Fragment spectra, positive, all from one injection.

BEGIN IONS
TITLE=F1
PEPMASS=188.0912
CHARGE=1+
96.0820 3 C6H10N+ (C2H4O4 lost)
98.0718 2
98.0997 3
102.0563 2 C4H8NO2+ (C4H6O2 lost)
105.0563 2
110.0676 4
112.0506 2
113.9547 2
114.0482 2
116.0471 2
116.9898 2
124.0761 60 C7H10NO+ (CH2O2 + H2O lost)
125.0833 5
126.0879 4
128.0702 100 C6H10NO2+ (C2H4O2 lost)
129.0515 3
129.0747 11
131.9765 2
136.9319 2
142.0847 70 C7H12NO2+ (CH2O2 lost)
142.1497 2
143.0349 2
143.0885 8
144.1019 6 C7H14NO2+ (CO2 lost)
156.0396 2
157.1011 2
186.0929 2
188.0889 9
END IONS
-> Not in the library, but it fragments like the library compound (CCNC(CC(=O)O)C(=O)O) offset by +26.0157 = +C2H2. That gives C8H13NO4 ([M+H]+). Reads as C2H2 more (two carbons and a double bond). The scaffold is a hypothesis. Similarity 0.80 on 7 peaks. Retention time: 22 s.

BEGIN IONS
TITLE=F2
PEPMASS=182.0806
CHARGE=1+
95.0491 32 C6H7O+ (C3H5NO2 lost)
96.0509 4
97.9637 4
98.9704 5
103.0576 6
107.0473 27
108.0435 7 C6H6NO+ (C3H6O2 lost)
109.0657 5 C7H9O+ (C2H3NO2 lost)
111.0974 4
113.9641 6
118.0631 13
119.0484 100 C8H7O+ (CH5NO2 lost)
120.0523 15
121.0720 5
123.0430 54 C7H7O2+ (C2H5NO lost)
123.0985 4
125.0382 4
131.9698 6
135.0284 5
135.0527 16
135.0916 5
136.0739 61
137.0798 20
138.0157 4
138.0670 5
147.0444 8 C9H7O2+ (H2O + NH3 lost)
148.9674 5
176.0191 4
END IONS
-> Composition C9H12NO3+; not identified further. Class: Carboxylic acids and derivatives. (p = 1.00). Retention time: 23 s.

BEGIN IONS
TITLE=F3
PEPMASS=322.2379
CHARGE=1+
97.1055 7
105.0709 5 C8H9+
106.0680 6
107.0503 8 C7H7O+
107.0883 11
122.0573 7
123.0937 6
138.1256 6
164.1060 100 C10H14NO+
178.1280 5
186.1106 7 C9H16NO3+
192.1381 78 C12H18NO+
193.1456 14
204.1270 6
206.1551 7 C13H20NO+
207.0880 6
244.2188 9
262.1827 6
262.2233 10
263.2180 8
290.1750 10
290.2107 15 C18H28NO2+ (CH4O lost)
END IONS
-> Composition C19H32NO3+; not identified further. (p = 0.93). Retention time: 399 s.

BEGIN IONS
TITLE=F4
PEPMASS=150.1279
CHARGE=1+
96.0840 27
107.0714 100
108.0761 37
111.0918 56
122.0955 84 C8H12N+ (C2H4 lost)
125.1032 63
135.1046 40
150.1312 37
END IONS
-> Composition C10H16N+; not identified further. (p = 1.00). Retention time: 676 s.

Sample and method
Source given for the study: animalia
Acquired on: maXis
Preparation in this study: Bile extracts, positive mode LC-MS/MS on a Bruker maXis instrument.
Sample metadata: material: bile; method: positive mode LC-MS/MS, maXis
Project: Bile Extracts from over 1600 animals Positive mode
